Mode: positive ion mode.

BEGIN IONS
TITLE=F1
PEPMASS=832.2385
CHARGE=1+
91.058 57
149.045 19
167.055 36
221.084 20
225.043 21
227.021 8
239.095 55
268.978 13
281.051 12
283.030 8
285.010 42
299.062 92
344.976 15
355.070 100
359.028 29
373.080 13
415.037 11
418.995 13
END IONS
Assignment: No annotation. RT 12.4 min.

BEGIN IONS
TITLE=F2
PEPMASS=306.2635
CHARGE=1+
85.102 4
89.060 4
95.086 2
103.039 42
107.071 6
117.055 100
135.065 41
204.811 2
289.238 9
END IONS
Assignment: The ion is C16H36NO4+. RT 11.0 min.
Peak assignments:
  289.238 C16H33O4+ loss of NH3
  135.065 C5H11O4+
  117.055 C5H9O3+
  107.071 C4H11O3+
  103.039 C4H7O3+
  85.102 C6H13+

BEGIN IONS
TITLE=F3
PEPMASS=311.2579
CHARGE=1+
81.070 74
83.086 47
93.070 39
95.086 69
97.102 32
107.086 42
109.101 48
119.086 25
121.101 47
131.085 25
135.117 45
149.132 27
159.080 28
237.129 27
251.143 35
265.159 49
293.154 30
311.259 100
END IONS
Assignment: The ion is C19H35O3+. RT 10.2 min.
Peak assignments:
  311.259 C19H35O3+ precursor
  149.132 C11H17+
  135.117 C10H15+
  131.085 C10H11+
  121.101 C9H13+
  119.086 C9H11+
  109.101 C8H13+
  107.086 C8H11+
  97.102 C7H13+
  95.086 C7H11+
  93.070 C7H9+
  83.086 C6H11+
  81.070 C6H9+
Candidates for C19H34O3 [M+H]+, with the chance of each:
  S-Methoprene, COC(C)(C)CCCC(C)CC=CC(C)=CC(=O)OC(C)C, p=0.16
  something else, p=0.84

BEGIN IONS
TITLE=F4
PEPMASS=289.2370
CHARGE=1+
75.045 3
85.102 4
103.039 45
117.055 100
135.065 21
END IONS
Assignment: C16H33O4+; most likely C16H32O4 as [M+H]+. No structure assigned. RT 11.0 min.
Peak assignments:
  135.065 C5H11O4+
  117.055 C5H9O3+
  103.039 C4H7O3+

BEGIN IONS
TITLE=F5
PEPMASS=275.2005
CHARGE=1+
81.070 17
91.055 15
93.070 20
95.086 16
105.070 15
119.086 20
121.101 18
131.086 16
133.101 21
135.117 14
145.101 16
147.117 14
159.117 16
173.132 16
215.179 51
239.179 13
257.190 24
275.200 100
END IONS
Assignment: The ion is C18H27O2+. RT 10.6 min.
Peak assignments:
  275.200 C18H27O2+ precursor
  257.190 C18H25O+ loss of H2O
  215.179 C16H23+ loss of C2H4O2
  173.132 C13H17+
  159.117 C12H15+
  147.117 C11H15+
  145.101 C11H13+
  135.117 C10H15+
  133.101 C10H13+
  131.086 C10H11+
  121.101 C9H13+
  119.086 C9H11+
  105.070 C8H9+
  95.086 C7H11+
  93.070 C7H9+
  91.055 C7H7+
  81.070 C6H9+

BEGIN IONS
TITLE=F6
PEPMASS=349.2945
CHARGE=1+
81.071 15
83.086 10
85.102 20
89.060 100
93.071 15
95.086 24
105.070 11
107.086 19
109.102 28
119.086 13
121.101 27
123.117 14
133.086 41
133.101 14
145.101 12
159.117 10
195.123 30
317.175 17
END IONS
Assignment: C19H41O5+; most likely C19H40O5 as [M+H]+. No structure assigned. Likely class: Organooxygen compounds. RT 10.6 min.
Peak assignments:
  195.123 C8H19O5+
  159.117 C12H15+
  145.101 C11H13+
  133.101 C10H13+
  123.117 C9H15+
  121.101 C9H13+
  119.086 C9H11+
  109.102 C8H13+
  107.086 C8H11+
  105.070 C8H9+
  95.086 C7H11+
  93.071 C7H9+
  85.102 C6H13+
  83.086 C6H11+
  81.071 C6H9+
Candidates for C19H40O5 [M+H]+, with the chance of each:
  2-[2-[2-(2-undecoxyethoxy)ethoxy]ethoxy]ethanol, CCCCCCCCCCCOCCOCCOCCOCCO, p=0.11
  something else, p=0.89

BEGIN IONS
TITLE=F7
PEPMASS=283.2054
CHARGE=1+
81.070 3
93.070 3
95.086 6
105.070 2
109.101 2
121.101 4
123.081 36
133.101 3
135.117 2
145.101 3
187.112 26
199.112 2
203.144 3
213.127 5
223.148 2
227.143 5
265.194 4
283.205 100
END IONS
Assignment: The ion is C20H27O+. RT 10.9 min.
Peak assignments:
  283.205 C20H27O+ precursor
  227.143 C16H19O+ loss of C4H8
  223.148 C17H19+ loss of C3H8O
  203.144 C14H19O+ loss of C6H8
  199.112 C14H15O+ loss of C6H12
  187.112 C13H15O+ loss of C7H12
  145.101 C11H13+
  135.117 C10H15+
  133.101 C10H13+
  123.081 C8H11O+
  121.101 C9H13+
  109.101 C8H13+
  105.070 C8H9+
  95.086 C7H11+
  93.070 C7H9+
  81.070 C6H9+

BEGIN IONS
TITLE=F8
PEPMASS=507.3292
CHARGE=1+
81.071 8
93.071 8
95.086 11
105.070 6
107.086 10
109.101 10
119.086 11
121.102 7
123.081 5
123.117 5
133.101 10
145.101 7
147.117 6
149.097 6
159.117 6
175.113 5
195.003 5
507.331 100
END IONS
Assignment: The ion is C29H47O7+. RT 10.7 min.
Peak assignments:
  507.331 C29H47O7+ precursor
  175.113 C12H15O+
  159.117 C12H15+
  149.097 C10H13O+
  147.117 C11H15+
  145.101 C11H13+
  133.101 C10H13+
  123.117 C9H15+
  123.081 C8H11O+
  121.102 C9H13+
  119.086 C9H11+
  109.101 C8H13+
  107.086 C8H11+
  105.070 C8H9+
  95.086 C7H11+
  93.071 C7H9+
  81.071 C6H9+

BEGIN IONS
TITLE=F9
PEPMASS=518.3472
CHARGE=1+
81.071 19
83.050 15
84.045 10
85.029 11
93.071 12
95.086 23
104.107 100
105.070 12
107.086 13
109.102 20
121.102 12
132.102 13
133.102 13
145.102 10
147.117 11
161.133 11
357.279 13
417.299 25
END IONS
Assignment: The ion is C30H48NO6+. RT 10.9 min.
Peak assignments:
  357.279 C24H37O2+
  161.133 C12H17+
  147.117 C11H15+
  145.102 C11H13+
  133.102 C10H13+
  132.102 C6H14NO2+
  121.102 C9H13+
  109.102 C8H13+
  107.086 C8H11+
  105.070 C8H9+
  104.107 C5H14NO+
  95.086 C7H11+
  93.071 C7H9+
  85.029 C4H5O2+
  84.045 C4H6NO+
  83.050 C5H7O+
  81.071 C6H9+

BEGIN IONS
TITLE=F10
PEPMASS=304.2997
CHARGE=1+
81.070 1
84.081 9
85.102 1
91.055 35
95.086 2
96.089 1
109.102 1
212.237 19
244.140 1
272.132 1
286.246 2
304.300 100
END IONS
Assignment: The ion is C21H38N+. RT 10.1 min.
Peak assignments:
  304.300 C21H38N+ precursor
  212.237 C14H30N+ loss of C7H8
  95.086 C7H11+
  91.055 C7H7+
  84.081 C5H10N+

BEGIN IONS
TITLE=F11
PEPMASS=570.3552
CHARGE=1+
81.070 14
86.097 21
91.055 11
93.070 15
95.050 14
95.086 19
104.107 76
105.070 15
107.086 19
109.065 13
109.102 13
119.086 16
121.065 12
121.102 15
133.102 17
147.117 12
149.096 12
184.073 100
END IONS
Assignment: lysophosphatidylcholine; LPC 22:5; C30H52NO7P; [M+H]+. Double-bond position and branching are not determined. RT 10.3 min.
Peak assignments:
  184.073 C5H15NO4P+
  149.096 C10H13O+
  147.117 C11H15+
  133.102 C10H13+
  121.102 C9H13+
  121.065 C8H9O+
  119.086 C9H11+
  109.102 C8H13+
  109.065 C7H9O+
  107.086 C8H11+
  105.070 C8H9+
  104.107 C5H14NO+
  95.086 C7H11+
  95.050 C6H7O+
  93.070 C7H9+
  91.055 C7H7+
  86.097 C5H12N+
  81.070 C6H9+

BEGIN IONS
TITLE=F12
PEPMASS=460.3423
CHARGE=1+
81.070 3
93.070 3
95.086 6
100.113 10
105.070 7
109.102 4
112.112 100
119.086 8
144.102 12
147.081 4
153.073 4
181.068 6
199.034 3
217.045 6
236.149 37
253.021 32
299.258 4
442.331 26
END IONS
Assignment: The ion is C28H46NO4+. RT 10.1 min.
Peak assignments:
  144.102 C7H14NO2+
  119.086 C9H11+
  112.112 C7H14N+
  105.070 C8H9+
  100.113 C6H14N+
  95.086 C7H11+

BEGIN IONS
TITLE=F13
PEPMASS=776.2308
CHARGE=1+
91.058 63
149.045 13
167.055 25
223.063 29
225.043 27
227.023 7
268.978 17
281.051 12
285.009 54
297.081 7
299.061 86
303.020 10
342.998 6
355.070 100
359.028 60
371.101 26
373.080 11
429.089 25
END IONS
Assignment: No annotation. RT 12.5 min.

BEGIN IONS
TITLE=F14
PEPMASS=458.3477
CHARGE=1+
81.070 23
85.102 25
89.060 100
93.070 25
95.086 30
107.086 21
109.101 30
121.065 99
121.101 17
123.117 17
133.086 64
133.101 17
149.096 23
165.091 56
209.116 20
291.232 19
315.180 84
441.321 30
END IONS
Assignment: C25H48NO6+; most likely C25H44O6 as [M+NH4]+. No structure assigned. RT 10.7 min.
Peak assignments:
  441.321 C25H45O6+ loss of NH3
  165.091 C10H13O2+
  149.096 C10H13O+
  133.101 C10H13+
  123.117 C9H15+
  121.101 C9H13+
  121.065 C8H9O+
  109.101 C8H13+
  107.086 C8H11+
  95.086 C7H11+
  93.070 C7H9+
  85.102 C6H13+
  81.070 C6H9+
Candidates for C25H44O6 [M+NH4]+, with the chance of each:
  CCCCCCC(C)(C)c1ccc(OCCOCCOCCOCCOCCO)cc1, p=0.15
  CCCCCCCCCc1ccc(OCCOCCOCCOCCOCCO)cc1, p=0.12
  something else, p=0.73

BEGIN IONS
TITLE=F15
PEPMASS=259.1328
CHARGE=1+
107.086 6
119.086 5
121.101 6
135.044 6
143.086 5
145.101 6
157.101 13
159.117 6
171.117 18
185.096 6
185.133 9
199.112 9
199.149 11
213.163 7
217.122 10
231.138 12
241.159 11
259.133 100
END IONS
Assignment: The ion is C16H19O3+. RT 10.3 min.
Peak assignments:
  259.133 C16H19O3+ precursor
  231.138 C15H19O2+ loss of CO
  217.122 C14H17O2+ loss of C2H2O
  199.112 C14H15O+ loss of C2H4O2
  185.133 C14H17+ loss of C2H2O3
  185.096 C13H13O+ loss of C3H6O2
  171.117 C13H15+ loss of C3H4O3
  159.117 C12H15+
  157.101 C12H13+
  145.101 C11H13+
  143.086 C11H11+
  135.044 C8H7O2+
  121.101 C9H13+
  119.086 C9H11+
  107.086 C8H11+

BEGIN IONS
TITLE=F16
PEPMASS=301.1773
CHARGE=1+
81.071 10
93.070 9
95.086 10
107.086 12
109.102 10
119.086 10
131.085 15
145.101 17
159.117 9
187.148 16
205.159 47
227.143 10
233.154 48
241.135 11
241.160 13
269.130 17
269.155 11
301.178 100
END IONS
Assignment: C17H26NaO3+; most likely C17H26O3 as [M+Na]+. No structure assigned. RT 10.3 min.
Peak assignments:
  301.178 C17H26NaO3+ precursor
  241.160 C17H21O+ loss of H5NaO2
  233.154 C15H21O2+ loss of C2H5NaO
  227.143 C16H19O+ loss of CH7NaO2
  205.159 C14H21O+ loss of C3H5NaO2
  187.148 C14H19+
  159.117 C12H15+
  145.101 C11H13+
  131.085 C10H11+
  119.086 C9H11+
  109.102 C8H13+
  107.086 C8H11+
  95.086 C7H11+
  93.070 C7H9+
  81.071 C6H9+

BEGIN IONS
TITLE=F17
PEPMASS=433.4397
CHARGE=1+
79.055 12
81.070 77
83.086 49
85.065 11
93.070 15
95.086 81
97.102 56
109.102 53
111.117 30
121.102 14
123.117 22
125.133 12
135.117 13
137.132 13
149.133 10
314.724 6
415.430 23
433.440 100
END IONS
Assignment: The ion is C30H57O+. RT 12.7 min.
Peak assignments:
  433.440 C30H57O+ precursor
  415.430 C30H55+ loss of H2O
  149.133 C11H17+
  137.132 C10H17+
  135.117 C10H15+
  125.133 C9H17+
  123.117 C9H15+
  121.102 C9H13+
  111.117 C8H15+
  109.102 C8H13+
  97.102 C7H13+
  95.086 C7H11+
  93.070 C7H9+
  85.065 C5H9O+
  83.086 C6H11+
  81.070 C6H9+
  79.055 C6H7+

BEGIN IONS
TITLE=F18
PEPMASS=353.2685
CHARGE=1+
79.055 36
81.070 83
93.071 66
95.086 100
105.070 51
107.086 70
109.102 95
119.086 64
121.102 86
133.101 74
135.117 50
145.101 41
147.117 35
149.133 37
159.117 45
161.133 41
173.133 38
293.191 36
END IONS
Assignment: C21H37O4+; most likely C21H36O4 as [M+H]+. No structure assigned. RT 10.7 min.
Peak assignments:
  173.133 C13H17+
  161.133 C12H17+
  159.117 C12H15+
  149.133 C11H17+
  147.117 C11H15+
  145.101 C11H13+
  135.117 C10H15+
  133.101 C10H13+
  121.102 C9H13+
  119.086 C9H11+
  109.102 C8H13+
  107.086 C8H11+
  105.070 C8H9+
  95.086 C7H11+
  93.071 C7H9+
  81.070 C6H9+
  79.055 C6H7+

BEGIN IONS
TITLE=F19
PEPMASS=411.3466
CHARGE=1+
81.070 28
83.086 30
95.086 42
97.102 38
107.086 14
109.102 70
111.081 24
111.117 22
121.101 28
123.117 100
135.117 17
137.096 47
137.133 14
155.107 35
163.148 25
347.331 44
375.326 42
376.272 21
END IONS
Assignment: C25H47O4+; most likely C25H46O4 as [M+H]+. No structure assigned. RT 11.0 min.
Peak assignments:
  375.326 C25H43O2+ loss of 2 H2O
  347.331 C24H43O+ loss of CH2O2 + H2O
  163.148 C12H19+
  155.107 C9H15O2+
  137.133 C10H17+
  137.096 C9H13O+
  135.117 C10H15+
  123.117 C9H15+
  121.101 C9H13+
  111.117 C8H15+
  111.081 C7H11O+
  109.102 C8H13+
  107.086 C8H11+
  97.102 C7H13+
  95.086 C7H11+
  83.086 C6H11+
  81.070 C6H9+

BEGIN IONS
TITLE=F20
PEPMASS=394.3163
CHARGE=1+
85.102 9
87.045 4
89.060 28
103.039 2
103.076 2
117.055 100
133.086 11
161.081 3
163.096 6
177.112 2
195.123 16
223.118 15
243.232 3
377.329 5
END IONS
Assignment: C20H44NO6+; most likely C20H40O6 as [M+NH4]+. No structure assigned. RT 11.0 min.
Peak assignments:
  223.118 C9H19O6+
  195.123 C8H19O5+
  163.096 C7H15O4+
  133.086 C6H13O3+
  117.055 C5H9O3+
  89.060 C4H9O2+
  87.045 C4H7O2+
  85.102 C6H13+
Candidates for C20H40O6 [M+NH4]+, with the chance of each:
  CCCCCCCCCCCOCCOCCOCCOCC(=O)OC (in silico), p=0.12
  something else, p=0.88

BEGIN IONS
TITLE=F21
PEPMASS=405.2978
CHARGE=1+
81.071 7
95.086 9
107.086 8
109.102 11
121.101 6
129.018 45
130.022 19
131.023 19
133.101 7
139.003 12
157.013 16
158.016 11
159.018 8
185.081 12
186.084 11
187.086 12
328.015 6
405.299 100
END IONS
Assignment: The ion is C23H42NaO4+. Another ion of the same compound would help confirm this. RT 10.8 min.
Peak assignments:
  405.299 C23H42NaO4+ precursor
  185.081 C9H13O4+
  133.101 C10H13+
  129.018 C5H5O4+
  121.101 C9H13+
  109.102 C8H13+
  107.086 C8H11+
  95.086 C7H11+
  81.071 C6H9+

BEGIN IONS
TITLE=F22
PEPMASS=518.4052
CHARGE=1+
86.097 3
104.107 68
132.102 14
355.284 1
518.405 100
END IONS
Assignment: The ion is C28H56NO7+. RT 10.7 min.
Peak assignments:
  518.405 C28H56NO7+ precursor
  132.102 C6H14NO2+
  104.107 C5H14NO+

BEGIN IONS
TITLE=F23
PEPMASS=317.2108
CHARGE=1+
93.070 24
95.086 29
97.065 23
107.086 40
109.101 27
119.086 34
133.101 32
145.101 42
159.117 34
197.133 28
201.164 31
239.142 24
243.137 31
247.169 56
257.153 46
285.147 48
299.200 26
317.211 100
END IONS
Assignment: The ion is C20H29O3+. RT 10.3 min.
Peak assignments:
  317.211 C20H29O3+ precursor
  247.169 C16H23O2+ loss of C4H6O
  201.164 C15H21+
  197.133 C15H17+
  159.117 C12H15+
  145.101 C11H13+
  133.101 C10H13+
  119.086 C9H11+
  109.101 C8H13+
  107.086 C8H11+
  97.065 C6H9O+
  95.086 C7H11+
  93.070 C7H9+

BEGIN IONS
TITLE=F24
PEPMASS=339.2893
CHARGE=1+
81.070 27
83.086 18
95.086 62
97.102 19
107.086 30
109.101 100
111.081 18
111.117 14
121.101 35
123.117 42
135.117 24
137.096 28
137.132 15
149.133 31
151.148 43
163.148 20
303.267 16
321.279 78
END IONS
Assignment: The ion is C21H39O3+. RT 10.8 min.
Peak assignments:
  163.148 C12H19+
  151.148 C11H19+
  149.133 C11H17+
  137.132 C10H17+
  137.096 C9H13O+
  135.117 C10H15+
  123.117 C9H15+
  121.101 C9H13+
  111.117 C8H15+
  111.081 C7H11O+
  109.101 C8H13+
  107.086 C8H11+
  97.102 C7H13+
  95.086 C7H11+
  83.086 C6H11+
  81.070 C6H9+

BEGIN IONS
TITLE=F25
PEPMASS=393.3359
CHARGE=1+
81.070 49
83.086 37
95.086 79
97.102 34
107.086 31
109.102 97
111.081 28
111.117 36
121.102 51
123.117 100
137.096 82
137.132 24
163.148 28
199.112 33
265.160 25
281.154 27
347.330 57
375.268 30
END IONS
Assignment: The ion is C25H45O3+. RT 11.0 min.
Peak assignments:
  163.148 C12H19+
  137.132 C10H17+
  137.096 C9H13O+
  123.117 C9H15+
  121.102 C9H13+
  111.117 C8H15+
  111.081 C7H11O+
  109.102 C8H13+
  107.086 C8H11+
  97.102 C7H13+
  95.086 C7H11+
  83.086 C6H11+
  81.070 C6H9+

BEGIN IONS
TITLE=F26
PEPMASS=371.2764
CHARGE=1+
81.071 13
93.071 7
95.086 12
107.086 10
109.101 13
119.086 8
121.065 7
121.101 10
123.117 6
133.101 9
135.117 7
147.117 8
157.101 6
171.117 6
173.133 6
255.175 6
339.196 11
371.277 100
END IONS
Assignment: C19H40NaO5+; most likely C19H40O5 as [M+Na]+. No structure assigned. Likely class: Organooxygen compounds. Another ion of the same compound would help confirm this. RT 10.7 min.
Peak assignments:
  371.277 C19H40NaO5+ precursor
  173.133 C13H17+
  147.117 C11H15+
  135.117 C10H15+
  133.101 C10H13+
  123.117 C9H15+
  121.101 C9H13+
  121.065 C8H9O+
  119.086 C9H11+
  109.101 C8H13+
  107.086 C8H11+
  95.086 C7H11+
  93.071 C7H9+
  81.071 C6H9+

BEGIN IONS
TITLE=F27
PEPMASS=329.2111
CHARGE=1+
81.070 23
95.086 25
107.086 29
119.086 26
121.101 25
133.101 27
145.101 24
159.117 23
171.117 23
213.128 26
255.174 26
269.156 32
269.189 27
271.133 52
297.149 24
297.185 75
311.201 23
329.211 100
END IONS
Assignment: The ion is C21H29O3+. RT 10.5 min.
Peak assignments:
  329.211 C21H29O3+ precursor
  311.201 C21H27O2+ loss of H2O
  297.185 C20H25O2+ loss of CH4O
  271.133 C17H19O3+ loss of C4H10
  255.174 C18H23O+ loss of C3H6O2
  213.128 C15H17O+
  171.117 C13H15+
  159.117 C12H15+
  145.101 C11H13+
  133.101 C10H13+
  121.101 C9H13+
  119.086 C9H11+
  107.086 C8H11+
  95.086 C7H11+
  81.070 C6H9+

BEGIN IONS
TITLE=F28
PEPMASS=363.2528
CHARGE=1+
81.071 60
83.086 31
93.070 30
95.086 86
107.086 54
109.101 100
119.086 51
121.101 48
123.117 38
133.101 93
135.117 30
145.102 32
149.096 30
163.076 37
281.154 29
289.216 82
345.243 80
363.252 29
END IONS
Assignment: C22H35O4+; most likely C22H34O4 as [M+H]+. No structure assigned. RT 10.8 min.
Peak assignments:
  363.252 C22H35O4+ precursor
  345.243 C22H33O3+ loss of H2O
  163.076 C10H11O2+
  149.096 C10H13O+
  145.102 C11H13+
  135.117 C10H15+
  133.101 C10H13+
  123.117 C9H15+
  121.101 C9H13+
  119.086 C9H11+
  109.101 C8H13+
  107.086 C8H11+
  95.086 C7H11+
  93.070 C7H9+
  83.086 C6H11+
  81.071 C6H9+

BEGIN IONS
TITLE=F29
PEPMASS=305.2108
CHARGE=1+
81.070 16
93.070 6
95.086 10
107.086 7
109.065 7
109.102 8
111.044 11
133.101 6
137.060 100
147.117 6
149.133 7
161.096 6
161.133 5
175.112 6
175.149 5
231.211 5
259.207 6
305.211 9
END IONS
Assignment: The ion is C19H29O3+. RT 11.0 min.
Peak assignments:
  305.211 C19H29O3+ precursor
  259.207 C18H27O+ loss of CH2O2
  231.211 C17H27+ loss of C2H2O3
  175.149 C13H19+
  175.112 C12H15O+
  161.133 C12H17+
  161.096 C11H13O+
  149.133 C11H17+
  147.117 C11H15+
  137.060 C8H9O2+
  133.101 C10H13+
  111.044 C6H7O2+
  109.102 C8H13+
  109.065 C7H9O+
  107.086 C8H11+
  95.086 C7H11+
  93.070 C7H9+
  81.070 C6H9+

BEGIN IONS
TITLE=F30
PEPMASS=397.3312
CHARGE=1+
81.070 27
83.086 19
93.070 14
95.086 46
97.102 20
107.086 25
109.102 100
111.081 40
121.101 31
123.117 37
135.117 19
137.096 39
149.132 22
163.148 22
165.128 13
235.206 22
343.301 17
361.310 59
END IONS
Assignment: Level 3: related to FA 20:2, with +C4H8O2 (+88.0524 Da). Ion C24H45O4+, neutral C24H44O4. The scaffold is a hypothesis. RT 10.9 min.
Peak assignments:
  361.310 C24H41O2+ loss of 2 H2O
  163.148 C12H19+
  149.132 C11H17+
  137.096 C9H13O+
  135.117 C10H15+
  123.117 C9H15+
  121.101 C9H13+
  111.081 C7H11O+
  109.102 C8H13+
  107.086 C8H11+
  97.102 C7H13+
  95.086 C7H11+
  93.070 C7H9+
  83.086 C6H11+
  81.070 C6H9+

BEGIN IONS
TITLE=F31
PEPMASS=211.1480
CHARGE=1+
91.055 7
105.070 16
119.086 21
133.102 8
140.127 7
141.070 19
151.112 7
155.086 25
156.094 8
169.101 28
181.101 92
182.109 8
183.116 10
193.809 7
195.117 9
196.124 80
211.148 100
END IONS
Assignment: The ion is C16H19+. RT 10.9 min.
Peak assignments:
  211.148 C16H19+ precursor
  196.124 C15H16+•
  195.117 C15H15+ loss of CH4
  181.101 C14H13+ loss of C2H6
  169.101 C13H13+ loss of C3H6
  155.086 C12H11+ loss of C4H8
  141.070 C11H9+ loss of C5H10
  133.102 C10H13+ loss of C6H6
  119.086 C9H11+ loss of C7H8
  105.070 C8H9+
  91.055 C7H7+

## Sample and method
Source given for the study: environmental samples
MS platform: Q Exactive
Material: seawater dissolved organic matter
Setting: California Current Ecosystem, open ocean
Extract: solid-phase extraction, PPL cartridge
Title: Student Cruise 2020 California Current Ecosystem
Keywords: DOM, Ocean, CCE
